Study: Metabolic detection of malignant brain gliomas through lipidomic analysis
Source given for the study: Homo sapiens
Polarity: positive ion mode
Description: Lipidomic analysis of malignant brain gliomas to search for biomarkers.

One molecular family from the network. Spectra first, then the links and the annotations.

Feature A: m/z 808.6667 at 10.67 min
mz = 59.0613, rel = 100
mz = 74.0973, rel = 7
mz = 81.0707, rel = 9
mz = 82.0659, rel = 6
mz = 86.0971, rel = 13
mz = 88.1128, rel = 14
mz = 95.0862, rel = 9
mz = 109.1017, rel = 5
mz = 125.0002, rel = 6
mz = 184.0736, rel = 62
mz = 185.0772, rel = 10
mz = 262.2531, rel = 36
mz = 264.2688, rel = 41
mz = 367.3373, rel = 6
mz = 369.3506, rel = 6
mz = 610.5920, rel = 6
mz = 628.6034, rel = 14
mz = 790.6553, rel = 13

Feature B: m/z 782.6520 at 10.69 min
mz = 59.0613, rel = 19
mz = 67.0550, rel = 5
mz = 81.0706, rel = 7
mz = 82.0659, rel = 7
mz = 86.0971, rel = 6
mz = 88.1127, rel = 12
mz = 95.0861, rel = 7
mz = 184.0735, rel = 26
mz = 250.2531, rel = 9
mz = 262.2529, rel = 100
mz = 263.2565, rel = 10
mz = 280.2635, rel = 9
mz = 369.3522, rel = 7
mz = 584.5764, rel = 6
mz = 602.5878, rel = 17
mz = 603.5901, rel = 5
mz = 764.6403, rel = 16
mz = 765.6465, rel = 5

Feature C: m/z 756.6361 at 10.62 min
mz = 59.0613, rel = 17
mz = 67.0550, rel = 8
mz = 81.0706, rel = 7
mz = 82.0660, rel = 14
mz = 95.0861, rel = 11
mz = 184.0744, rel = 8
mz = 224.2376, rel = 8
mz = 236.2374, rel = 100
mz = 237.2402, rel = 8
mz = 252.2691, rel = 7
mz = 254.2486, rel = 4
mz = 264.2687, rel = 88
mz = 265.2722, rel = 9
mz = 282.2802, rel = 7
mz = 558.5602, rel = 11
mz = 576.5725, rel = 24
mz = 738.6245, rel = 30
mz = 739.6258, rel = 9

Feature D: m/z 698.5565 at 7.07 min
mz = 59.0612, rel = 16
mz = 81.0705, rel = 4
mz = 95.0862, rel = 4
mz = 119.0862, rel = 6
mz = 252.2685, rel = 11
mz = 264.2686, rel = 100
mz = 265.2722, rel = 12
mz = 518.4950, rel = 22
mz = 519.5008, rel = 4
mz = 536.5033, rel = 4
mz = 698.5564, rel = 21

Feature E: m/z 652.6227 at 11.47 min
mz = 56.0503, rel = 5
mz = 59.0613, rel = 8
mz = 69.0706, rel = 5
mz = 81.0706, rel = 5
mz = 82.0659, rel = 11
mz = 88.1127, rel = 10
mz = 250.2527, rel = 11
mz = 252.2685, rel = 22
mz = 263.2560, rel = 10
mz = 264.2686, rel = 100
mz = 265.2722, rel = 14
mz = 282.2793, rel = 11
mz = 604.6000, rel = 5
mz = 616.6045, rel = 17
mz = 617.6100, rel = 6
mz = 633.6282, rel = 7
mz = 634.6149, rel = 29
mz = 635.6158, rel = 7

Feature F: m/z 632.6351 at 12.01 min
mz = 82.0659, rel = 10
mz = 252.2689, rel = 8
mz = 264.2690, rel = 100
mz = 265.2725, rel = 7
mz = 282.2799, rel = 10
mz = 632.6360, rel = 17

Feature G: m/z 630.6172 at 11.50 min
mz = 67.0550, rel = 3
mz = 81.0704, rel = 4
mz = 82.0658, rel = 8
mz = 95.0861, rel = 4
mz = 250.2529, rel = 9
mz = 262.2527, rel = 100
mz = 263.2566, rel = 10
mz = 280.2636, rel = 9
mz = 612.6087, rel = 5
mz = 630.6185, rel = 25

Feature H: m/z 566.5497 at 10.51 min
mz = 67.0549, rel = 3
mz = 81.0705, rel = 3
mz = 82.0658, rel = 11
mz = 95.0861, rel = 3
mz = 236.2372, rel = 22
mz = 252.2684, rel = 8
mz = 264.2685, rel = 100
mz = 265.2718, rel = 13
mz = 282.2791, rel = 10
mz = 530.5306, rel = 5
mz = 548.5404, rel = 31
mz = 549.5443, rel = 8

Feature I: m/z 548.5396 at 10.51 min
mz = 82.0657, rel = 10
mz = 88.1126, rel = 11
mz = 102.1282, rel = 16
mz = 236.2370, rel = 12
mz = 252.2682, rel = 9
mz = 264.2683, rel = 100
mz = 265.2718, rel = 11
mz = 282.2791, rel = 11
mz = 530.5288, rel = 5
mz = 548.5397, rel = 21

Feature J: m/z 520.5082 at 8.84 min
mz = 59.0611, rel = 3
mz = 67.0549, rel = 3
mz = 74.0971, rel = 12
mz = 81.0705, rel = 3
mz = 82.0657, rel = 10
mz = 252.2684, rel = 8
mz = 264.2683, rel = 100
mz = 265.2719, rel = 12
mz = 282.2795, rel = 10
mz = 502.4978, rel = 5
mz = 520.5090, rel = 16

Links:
I to H: +18.0102, +H2O
H to E: +86.0730, +C5H10O
H to C: +190.0864, +C8H14O5
J to I: +28.0314, +C2H4
C to B: +26.0159, +C2H2
J to F: +112.1270, +C8H16
J to D: +178.0483, +C6H10O6
B to A: +26.0147, +C2H2
G to F: +2.0179, +H2

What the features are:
H: Lipid: Cer 18:1;O2/18:0 (C36H71NO3, [M+H]+).
I: Composition C36H70NO2+; not identified further. Likely class: Sphingolipids.
E: Ion C41H82NO4+, likely [M+H]+ of C41H81NO4; structure open. Likely class: Sphingolipids.
C: Level 3: HexCer 38:1;O2 | C44H85NO8 | [M+H]+. Only the total of carbons and double bonds is known.
J: Composition C34H66NO2+; not identified further. Likely class: Sphingolipids.
B: Ion C46H88NO8+, likely [M+H]+ of C46H87NO8; structure open. Likely class: Sphingolipids.
F: Composition C42H82NO2+; not identified further. Likely class: Sphingolipids.
D: hexosylceramide; HexCer 18:1;O2/16:1; C40H75NO8; [M+H]+. Double-bond positions are not determined.
A: Level 3: HexCer 42:3;O2 | C48H89NO8 | [M+H]+.
G: Composition C42H80NO2+; not identified further. Likely class: Fatty Acyls.
